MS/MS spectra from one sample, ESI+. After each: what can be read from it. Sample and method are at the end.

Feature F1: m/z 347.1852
(347.186 9999) precursor,(135.080 7094),(95.050 6030) C6H7O+,(83.050 5893) C5H7O+,(329.175 5864) C20H25O4+ (H2O lost),(137.096 5712) C9H13O+,(153.091 4765) C9H13O2+ (C11H14O3 lost),(287.164 4689) C18H23O3+ (C2H4O2 lost),(121.065 3947) C8H9O+,(109.065 3930) C7H9O+,(161.096 3908) C11H13O+ (C9H14O4 lost),(311.164 3906) C20H23O3+ (2 H2O lost),(149.096 3855),(107.086 3847) C8H11+,(119.086 3708) C9H11+,(283.169 3669) C19H23O2+ (CH2O2 + H2O lost),(157.101 3642) C12H13+ (C8H14O5 lost),(199.112 3606) C14H15O+ (C6H12O4 lost),(207.138 3564) C13H19O2+ (C7H8O3 lost),(187.112 3537) C13H15O+ (C7H12O4 lost),(205.122 3398) C13H17O2+ (C7H10O3 lost),(159.080 3308) C11H11O+ (C9H16O4 lost),(147.080 3181) C10H11O+,(121.101 3044),(93.070 3037) C7H9+,(171.117 3027) C13H15+ (C7H12O5 lost),(189.127 2964) C13H17O+ (C7H10O4 lost),(133.101 2915)
Interpretation: Ion formula C20H27O5+; adduct and structure open. Confidence 1.00. RT = 5.9 min

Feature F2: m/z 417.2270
(123.044 9999) C7H7O2+,(95.050 8232) C6H7O+,(147.080 4787) C10H11O+,(165.091 4775) C10H13O2+,(123.081 4477),(135.080 4306),(149.096 3830),(109.065 3791) C7H9O+,(83.050 3686) C5H7O+,(301.180 3652) C19H25O3+ (C5H8O3 lost),(119.086 3344) C9H11+,(95.086 3186) C7H11+,(137.096 3161) C9H13O+,(107.086 3154) C8H11+,(151.075 2910) C9H11O2+,(187.112 2868) C13H15O+,(93.070 2802) C7H9+,(105.070 2773) C8H9+,(153.091 2761) C9H13O2+,(137.060 2754) C8H9O2+,(161.096 2649) C11H13O+,(121.065 2571) C8H9O+,(99.044 2438) C5H7O2+,(145.101 2389),(189.128 2369) C13H17O+,(136.076 2358),(163.075 2351) C10H11O2+,(121.101 2209)
Interpretation: Ion C24H33O6+, likely [M+H]+ of C24H32O6; structure open. Confidence 0.93. RT = 6.0 min

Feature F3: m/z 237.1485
(219.138 9999) C14H19O2+ (H2O lost),(177.127 7773) C12H17O+ (C2H4O2 lost),(237.148 7704) precursor,(173.132 6010) C13H17+ (CH2O2 + H2O lost),(191.143 4106) C13H19O+ (CH2O2 lost),(145.101 2149),(191.107 1858) C12H15O2+ (C2H6O lost),(131.086 1560) C10H11+ (C4H10O3 lost),(177.092 1273) C11H13O2+ (C3H8O lost),(149.096 1235),(153.091 1203) C9H13O2+ (C5H8O lost),(107.086 1138) C8H11+ (C6H10O3 lost),(219.105 1076),(163.112 1030) C11H15O+ (C3H6O2 lost),(173.096 987) C12H13O+ (C2H8O2 lost),(125.096 985) C8H13O+ (C6H8O2 lost),(135.080 944),(121.101 878),(159.117 827) C12H15+ (C2H6O3 lost),(83.050 805) C5H7O+ (C9H14O2 lost),(109.065 795) C7H9O+ (C7H12O2 lost),(119.086 773) C9H11+ (C5H10O3 lost),(111.044 738) C6H7O2+ (C8H14O lost),(93.070 662) C7H9+ (C7H12O3 lost),(135.117 646) C10H15+ (C4H6O3 lost),(133.101 619),(175.075 617) C11H11O2+ (C3H10O lost),(195.101 617) C11H15O3+ (C3H6 lost)
Interpretation: Ion formula C14H21O3+; adduct and structure open. Confidence 1.00. RT = 6.0 min

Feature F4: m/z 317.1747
(179.107 9999) C11H15O2+ (C8H10O2 lost),(257.153 8842) C17H21O2+ (C2H4O2 lost),(121.065 6210) C8H9O+ (C11H16O3 lost),(173.096 4006) C12H13O+ (C7H12O3 lost),(139.075 3620) C8H11O2+ (C11H14O2 lost),(175.112 3508) C12H15O+ (C7H10O3 lost),(95.050 3457) C6H7O+,(123.044 3444) C7H7O2+ (C12H18O2 lost),(163.075 3425) C10H11O2+ (C9H14O2 lost),(83.050 3081) C5H7O+,(153.091 2746) C9H13O2+ (C10H12O2 lost),(109.065 2724) C7H9O+,(123.081 2651),(239.143 2483) C17H19O+ (C2H6O3 lost),(165.091 2236) C10H13O2+ (C9H12O2 lost),(135.080 2108),(151.075 1996) C9H11O2+ (C10H14O2 lost),(133.101 1977),(317.176 1721) precursor,(137.096 1654) C9H13O+ (C10H12O3 lost),(201.091 1561) C13H13O2+ (C6H12O2 lost),(125.096 1471) C8H13O+ (C11H12O3 lost),(97.065 1465) C6H9O+,(149.096 1462),(83.086 1460) C6H11+,(215.106 1424) C14H15O2+ (C5H10O2 lost),(111.081 1402) C7H11O+,(183.080 1387) C13H11O+ (C6H14O3 lost)
Interpretation: Ion C19H25O4+, likely [M+H]+ of C19H24O4; structure open. Confidence 0.85. RT = 6.0 min

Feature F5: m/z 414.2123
(111.044 9999) C6H7O2+,(251.127 4213) C14H19O4+ (C6H13NO4 lost),(233.117 3689) C14H17O3+ (C6H15NO5 lost),(83.050 3449) C5H7O+,(95.050 2174) C6H7O+,(379.175 2041) C20H27O7+ (H2O + NH3 lost),(173.096 1970) C12H13O+,(205.122 1760) C13H17O2+,(113.060 1658) C6H9O2+,(237.112 1554) C13H17O4+ (C7H15NO4 lost),(191.107 1400) C12H15O2+,(361.164 1310) C20H25O6+ (2 H2O + NH3 lost),(109.065 1089) C7H9O+,(125.060 1076) C7H9O2+,(221.117 986) C13H17O3+ (C7H15NO5 lost),(215.107 931) C14H15O2+ (C6H17NO6 lost),(193.086 792) C11H13O3+,(185.081 757) C9H13O4+,(219.101 738) C13H15O3+ (C7H17NO5 lost),(135.080 731),(343.154 677) C20H23O5+ (H9NO3 lost),(315.159 664) C19H23O4+ (CH9NO4 lost),(333.169 652) C19H25O5+ (CH7NO3 lost),(397.186 612) C20H29O8+ (NH3 lost),(187.112 611) C13H15O+,(255.120 591),(195.101 558) C11H15O3+,(163.112 555) C11H15O+
Interpretation: Ion C20H32NO8+, likely [M+NH4]+ of C20H28O8; structure open. Confidence 0.99. RT = 6.0 min

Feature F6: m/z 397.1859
(111.044 9999) C6H7O2+,(83.050 5419) C5H7O+,(233.117 3547) C14H17O3+ (C6H12O5 lost),(95.050 2805) C6H7O+,(173.096 2654) C12H13O+,(205.122 2438) C13H17O2+ (C7H12O6 lost),(113.060 2275) C6H9O2+,(251.127 2040) C14H19O4+ (C6H10O4 lost),(191.107 1897) C12H15O2+,(109.065 1687) C7H9O+,(237.112 1468) C13H17O4+ (C7H12O4 lost),(125.060 1455) C7H9O2+,(163.112 1426) C11H15O+,(135.080 1158),(185.081 1069) C9H13O4+,(193.086 1067) C11H13O3+,(215.107 1033) C14H15O2+ (C6H14O6 lost),(187.112 948) C13H15O+,(145.101 802),(221.117 795) C13H17O3+ (C7H12O5 lost),(283.155 756),(161.096 741) C11H13O+,(147.080 709) C10H11O+,(195.101 707) C11H15O3+,(97.065 685) C6H9O+,(167.107 646) C10H15O2+,(361.164 643) C20H25O6+ (2 H2O lost),(219.101 629) C13H15O3+ (C7H14O5 lost)
Interpretation: Ion C20H29O8+, likely [M+H]+ of C20H28O8; structure open. Confidence 0.96. RT = 6.0 min

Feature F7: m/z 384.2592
(117.055 9999) C5H9O3+,(117.091 2453) C6H13O2+,(131.070 1182) C6H11O3+,(103.076 900) C5H11O2+,(175.097 815) C8H15O4+,(175.133 807) C9H19O3+,(367.234 666) C17H35O8+ (NH3 lost),(340.167 563),(349.165 358),(244.116 346),(95.050 342),(149.096 320),(115.076 308),(161.118 272),(258.107 271),(233.139 267),(331.154 257),(243.113 256),(109.065 245),(107.086 219),(177.091 215),(233.174 209),(135.081 205),(101.060 197),(89.060 188),(303.160 186),(251.149 186),(153.091 182)
Interpretation: Ion C17H38NO8+, likely [M+NH4]+ of C17H34O8; structure open. Confidence 0.94. RT = 6.0 min

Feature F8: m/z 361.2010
(163.112 9999) C11H15O+ (C10H14O4 lost),(121.065 2042) C8H9O+,(165.091 1581) C10H13O2+ (C11H16O3 lost),(101.060 1176) C5H9O2+,(83.050 1112) C5H7O+,(261.148 1077) C16H21O3+ (C5H8O2 lost),(161.096 909) C11H13O+,(135.080 699),(205.086 659) C12H13O3+ (C9H16O2 lost),(245.153 529) C16H21O2+ (C5H8O3 lost),(123.044 517) C7H7O2+,(123.081 512),(95.050 482) C6H7O+,(119.086 475) C9H11+,(231.138 466) C15H19O2+ (C6H10O3 lost),(215.143 460) C15H19O+ (C6H10O4 lost),(137.096 424) C9H13O+,(109.065 414) C7H9O+,(149.096 402),(133.101 392),(163.076 376),(147.080 367),(145.101 364),(99.044 354),(159.080 344),(107.086 328),(105.070 310),(143.085 306)
Interpretation: Ion formula C21H29O5+; adduct and structure open. Confidence 1.00. RT = 6.0 min

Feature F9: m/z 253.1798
(81.070 9999) C6H9+ (C9H16O3 lost),(235.133 4770),(159.117 4597) C12H15+ (C3H10O3 lost),(85.065 4462) C5H9O+ (C10H16O2 lost),(107.086 3615) C8H11+ (C7H14O3 lost),(133.101 3435),(235.169 3061) C15H23O2+ (H2O lost),(175.112 2807) C12H15O+ (C3H10O2 lost),(253.180 2732) precursor,(109.065 2683) C7H9O+ (C8H16O2 lost),(83.086 2646) C6H11+ (C9H14O3 lost),(121.101 2644),(193.159 2632) C13H21O+ (C2H4O2 lost),(157.101 2507) C12H13+ (C3H12O3 lost),(147.117 2440) C11H15+ (C4H10O3 lost),(97.065 2430) C6H9O+ (C9H16O2 lost),(203.107 2376),(119.086 2077) C9H11+ (C6H14O3 lost),(95.086 2030) C7H11+ (C8H14O3 lost),(139.112 1943) C9H15O+ (C6H10O2 lost),(151.112 1938) C10H15O+ (C5H10O2 lost),(177.127 1858) C12H17O+ (C3H8O2 lost),(135.117 1777) C10H15+ (C5H10O3 lost),(109.101 1747) C8H13+ (C7H12O3 lost),(93.070 1744) C7H9+ (C8H16O3 lost),(79.055 1728) C6H7+ (C9H18O3 lost),(121.065 1717) C8H9O+ (C7H16O2 lost),(115.039 1676) C5H7O3+ (C10H18 lost)
Interpretation: Ion formula C15H25O3+; adduct and structure open. Confidence 1.00. RT = 6.0 min

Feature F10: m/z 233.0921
(189.102 9999) C11H13N2O+ (CO2 lost),(233.092 5995) precursor,(205.097 4751) C11H13N2O2+ (CO lost),(187.087 2544) C11H11N2O+ (CH2O2 lost),(161.107 1412) C10H13N2+ (C2O3 lost),(159.092 897) C10H11N2+ (C2H2O3 lost),(132.081 237),(173.060 103)
Interpretation: Ion formula C12H13N2O3+; adduct and structure open. Class: Diazanaphthalenes. Confidence 1.00. RT = 6.0 min

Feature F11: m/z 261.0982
(200.082 9999) C11H10N3O+ (CH3NO2 lost),(174.102 9511) C10H12N3+ (C2HNO3 lost),(217.108 3791) C11H13N4O+ (CO2 lost),(172.087 229),(218.092 215),(261.096 155) precursor,(203.106 149),(243.137 146),(95.050 116),(163.111 112),(159.080 112),(201.127 101)
Interpretation: Ion C12H13N4O3+, likely [M+H]+ of C12H12N4O3; structure open. Confidence 0.78. RT = 6.0 min

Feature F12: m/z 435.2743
(95.049 9999) C6H7O+,(247.169 8036) C16H23O2+ (C9H16O4 lost),(135.080 5117),(165.127 4926) C11H17O+,(93.070 4909) C7H9+,(83.050 2064) C5H7O+,(435.276 1975) precursor,(153.091 1926) C9H13O2+,(111.081 1876) C7H11O+,(125.060 1676) C7H9O2+,(113.060 1666) C6H9O2+,(109.101 1269) C8H13+,(417.263 1220) C25H37O5+ (H2O lost),(109.065 1130) C7H9O+,(243.174 1063) C17H23O+ (C8H16O5 lost),(107.086 1031) C8H11+,(177.127 962) C12H17O+,(95.086 815) C7H11+,(163.112 765) C11H15O+,(229.158 734) C16H21O+,(179.143 731) C12H19O+,(205.158 715) C14H21O+,(161.132 689) C12H17+,(121.101 683),(145.101 677),(97.065 653) C6H9O+,(149.096 640),(135.116 622) C10H15+
Interpretation: Ion formula C25H39O6+; adduct and structure open. Confidence 0.97. RT = 6.0 min

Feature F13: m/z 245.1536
(245.152 9999) precursor,(161.096 4067) C11H13O+ (C5H8O lost),(218.083 3800),(174.093 2525),(172.087 2245),(157.101 1906) C12H13+ (C4H8O2 lost),(227.143 1653) C16H19O+ (H2O lost),(143.086 1586) C11H11+ (C5H10O2 lost),(83.050 1501) C5H7O+ (C11H14O lost),(133.101 1429),(173.090 1371),(185.132 1358) C14H17+ (C2H4O2 lost),(147.080 1295) C10H11O+ (C6H10O lost),(201.127 1291) C14H17O+ (C2H4O lost),(149.096 1244),(145.101 1142),(119.086 1121) C9H11+ (C7H10O2 lost),(105.070 1089) C8H9+ (C8H12O2 lost),(199.148 1078) C15H19+ (CH2O2 lost),(137.096 1029) C9H13O+ (C7H8O lost),(184.125 955) C14H16+•,(216.077 952),(189.091 935) C12H13O2+ (C4H8 lost),(202.098 922),(217.080 915),(121.101 855),(81.070 829) C6H9+ (C10H12O2 lost),(212.119 818) C15H16O+•
Interpretation: Ion formula C16H21O2+; adduct and structure open. Confidence 0.99. RT = 6.0 min

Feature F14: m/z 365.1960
(163.112 9999) C11H15O+,(95.050 5663) C6H7O+,(111.081 5248) C7H11O+,(365.200 4968) precursor,(83.050 4445) C5H7O+,(109.065 3969) C7H9O+,(107.086 3850) C8H11+,(135.081 3847),(347.188 3691),(167.070 3591) C9H11O3+ (C11H18O3 lost),(153.091 3559) C9H13O2+,(329.175 3437) C20H25O4+ (2 H2O lost),(121.101 3410),(125.060 3393) C7H9O2+,(149.096 3364),(151.075 3337) C9H11O2+,(123.081 3303),(199.112 3044) C14H15O+ (C6H14O5 lost),(93.070 3003) C7H9+,(119.086 2995) C9H11+,(187.112 2946) C13H15O+ (C7H14O5 lost),(161.096 2856) C11H13O+,(223.133 2834) C13H19O3+ (C7H10O3 lost),(133.101 2822),(137.060 2727) C8H9O2+,(157.101 2727) C12H13+,(213.127 2710) C15H17O+ (C5H12O5 lost),(121.065 2705) C8H9O+
Interpretation: Ion C20H29O6+, likely [M+H]+ of C20H28O6; structure open. Confidence 0.86. RT = 6.1 min

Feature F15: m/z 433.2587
(149.096 9999),(153.091 5151) C9H13O2+,(131.086 3928) C10H11+,(135.080 3513),(137.060 2678) C8H9O2+,(93.070 2363) C7H9+,(121.101 2140),(95.050 2123) C6H7O+,(83.050 2004) C5H7O+,(111.081 1937) C7H11O+,(107.086 1902) C8H11+,(109.065 1881) C7H9O+,(301.179 1723) C19H25O3+ (C6H12O3 lost),(173.096 1616) C12H13O+,(121.065 1542) C8H9O+,(205.122 1532) C13H17O2+,(145.101 1429),(147.080 1293) C10H11O+,(283.169 1280) C19H23O2+ (C6H14O4 lost),(213.127 1269) C15H17O+,(171.117 1206) C13H15+,(119.086 1087) C9H11+,(375.235 1083),(157.101 1007) C12H13+,(175.112 1000) C12H15O+,(189.127 925) C13H17O+,(199.112 913) C14H15O+,(187.112 881) C13H15O+
Interpretation: Ion formula C25H37O6+; adduct and structure open. Confidence 1.00. RT = 6.1 min

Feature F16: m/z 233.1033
(190.097 9999) C10H12N3O+ (HNCO lost),(189.102 1965),(205.097 993),(187.087 523),(172.087 466) C10H10N3+ (CH3NO2 lost),(161.107 291),(159.092 187),(216.077 185),(173.071 133),(219.076 106)
Interpretation: Ion formula C11H13N4O2+; adduct and structure open. Confidence 0.98. RT = 6.1 min

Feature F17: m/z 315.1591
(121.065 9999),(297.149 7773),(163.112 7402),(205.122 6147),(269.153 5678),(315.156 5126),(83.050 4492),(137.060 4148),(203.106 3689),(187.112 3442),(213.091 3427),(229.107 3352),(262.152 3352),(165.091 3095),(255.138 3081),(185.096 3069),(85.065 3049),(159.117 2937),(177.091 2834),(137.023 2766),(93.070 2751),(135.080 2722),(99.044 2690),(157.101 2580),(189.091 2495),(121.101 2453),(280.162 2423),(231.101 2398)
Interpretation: Not annotated. RT = 6.1 min

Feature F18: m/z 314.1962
(99.044 9999) C5H7O2+,(85.065 9423) C5H9O+,(261.148 9306) C16H21O3+ (2 H2O + NH3 lost),(203.106 7016) C13H15O2+ (C3H13NO3 lost),(279.159 6337) C16H23O4+ (H2O + NH3 lost),(243.138 6152) C16H19O2+ (H9NO3 lost),(101.060 4924) C5H9O2+,(113.060 4716) C6H9O2+,(175.112 4087),(165.091 3408) C10H13O2+ (C6H15NO3 lost),(83.050 3381) C5H7O+,(179.106 3381) C11H15O2+ (C5H13NO3 lost),(221.117 3361) C13H17O3+ (C3H11NO2 lost),(133.101 3142),(233.153 2954) C15H21O2+ (CH7NO3 lost),(161.096 2595) C11H13O+ (C5H15NO4 lost),(201.127 2431) C14H17O+ (C2H11NO4 lost),(257.055 2306),(157.101 2265) C12H13+ (C4H15NO5 lost),(185.096 2071) C13H13O+ (C3H15NO4 lost),(229.060 2025),(219.138 1893) C14H19O2+ (C2H9NO3 lost),(193.122 1777) C12H17O2+ (C4H11NO3 lost),(119.086 1628) C9H11+ (C7H17NO5 lost),(215.143 1582) C15H19O+ (CH9NO4 lost),(197.132 1581) C15H17+ (CH11NO5 lost),(147.080 1426) C10H11O+ (C6H17NO4 lost),(173.132 1390) C13H17+ (C3H11NO5 lost)
Interpretation: Ion C16H28NO5+, likely [M+NH4]+ of C16H24O5; structure open. Confidence 0.99. RT = 6.1 min

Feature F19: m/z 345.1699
(175.075 9999) C11H11O2+ (C9H14O3 lost),(231.138 7704) C15H19O2+ (C5H6O3 lost),(213.127 6971) C15H17O+ (C5H8O4 lost),(173.096 6131) C12H13O+ (C8H12O4 lost),(201.091 5685) C13H13O2+ (C7H12O3 lost),(83.048 4848) C5H7O+,(327.159 4792) C20H23O4+ (H2O lost),(285.148 4633) C18H21O3+ (C2H4O2 lost),(147.080 4532) C10H11O+ (C10H14O4 lost),(299.164 4070) C19H23O3+ (CH2O2 lost),(255.113 3461),(281.154 3422) C19H21O2+ (CH2O2 + H2O lost),(257.153 3406) C17H21O2+ (C3H4O3 lost),(121.101 3360),(97.028 3034) C5H5O2+,(171.117 2749) C13H15+ (C7H10O5 lost),(215.107 2683) C14H15O2+ (C6H10O3 lost),(241.122 2362) C16H17O2+ (C4H8O3 lost),(189.127 2350) C13H17O+ (C7H8O4 lost),(185.132 2311) C14H17+ (C6H8O5 lost),(199.112 2112) C14H15O+ (C6H10O4 lost),(254.110 2036),(145.101 2015),(197.096 1992) C14H13O+ (C6H12O4 lost),(225.091 1970) C15H13O2+ (C5H12O3 lost),(243.102 1968) C15H15O3+ (C5H10O2 lost),(187.112 1956) C13H15O+ (C7H10O4 lost),(149.096 1814)
Interpretation: Ion formula C20H25O5+; adduct and structure open. Confidence 1.00. RT = 6.1 min

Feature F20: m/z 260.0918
(242.081 9999) C14H12NO3+ (H2O lost),(214.086 6157) C13H12NO2+ (CH2O2 lost),(260.091 1676) precursor,(171.068 493),(186.091 187),(199.063 151),(170.060 127)
Interpretation: Ion C14H14NO4+, likely [M+H]+ of C14H13NO4; structure open. Confidence 0.96. RT = 6.1 min

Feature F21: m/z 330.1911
(259.133 9999) C16H19O3+ (H9NO3 lost),(277.143 9584) C16H21O4+ (2 H2O + NH3 lost),(161.096 3161) C11H13O+ (C5H15NO5 lost),(241.122 2400) C16H17O2+ (H11NO4 lost),(99.044 2040) C5H7O2+,(181.122 1697) C11H17O2+ (C5H11NO4 lost),(213.127 1684) C15H17O+ (CH11NO5 lost),(249.148 1584) C15H21O3+ (CH7NO3 lost),(231.138 1219) C15H19O2+ (CH9NO4 lost),(199.112 1134) C14H15O+ (C2H13NO5 lost),(251.164 1064) C15H23O3+ (CH5NO3 lost),(215.143 927) C15H19O+ (CH9NO5 lost),(233.153 898) C15H21O2+ (CH7NO4 lost),(267.159 779) C15H23O4+ (CH5NO2 lost),(171.117 773) C13H15+ (C3H13NO6 lost),(121.101 716),(295.153 707) C16H23O5+ (H2O + NH3 lost),(151.075 694) C9H11O2+ (C7H17NO4 lost),(137.096 685) C9H13O+ (C7H15NO5 lost),(155.107 629) C9H15O2+ (C7H13NO4 lost),(173.132 614) C13H17+ (C3H11NO6 lost),(185.132 588) C14H17+ (C2H11NO6 lost),(125.060 510) C7H9O2+,(169.086 499) C9H13O3+ (C7H15NO3 lost),(313.164 475) C16H25O6+ (NH3 lost),(163.112 457) C11H15O+ (C5H13NO5 lost),(97.065 452) C6H9O+,(123.081 446)
Interpretation: Ion C16H28NO6+, likely [M+NH4]+ of C16H24O6; structure open. Confidence 0.99. RT = 6.1 min

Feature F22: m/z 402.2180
(402.217 9999) precursor,(346.155 2676) C21H20N3O2+ (C4H8 lost),(318.160 1301) C20H20N3O+ (C5H8O lost),(319.167 80),(95.050 61),(109.065 52),(153.091 52)
Interpretation: Tentative composition C25H28N3O2+. Confidence 0.65. RT = 6.1 min.
Candidates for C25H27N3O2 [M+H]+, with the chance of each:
  Tetrahydrofluoroene 52, CC(C)(C)n1nnc2c3c(ccc21)C1=CC(=O)CCC1(CCOc1ccccc1)C3, p=0.23
  not listed, p=0.77

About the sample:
Source given for the study: Bacillariophyta
Mass spectrometer: Q Exactive
Preparation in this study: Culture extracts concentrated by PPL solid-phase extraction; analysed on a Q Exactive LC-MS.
Sample metadata: extract: PPL solid-phase extraction
Study: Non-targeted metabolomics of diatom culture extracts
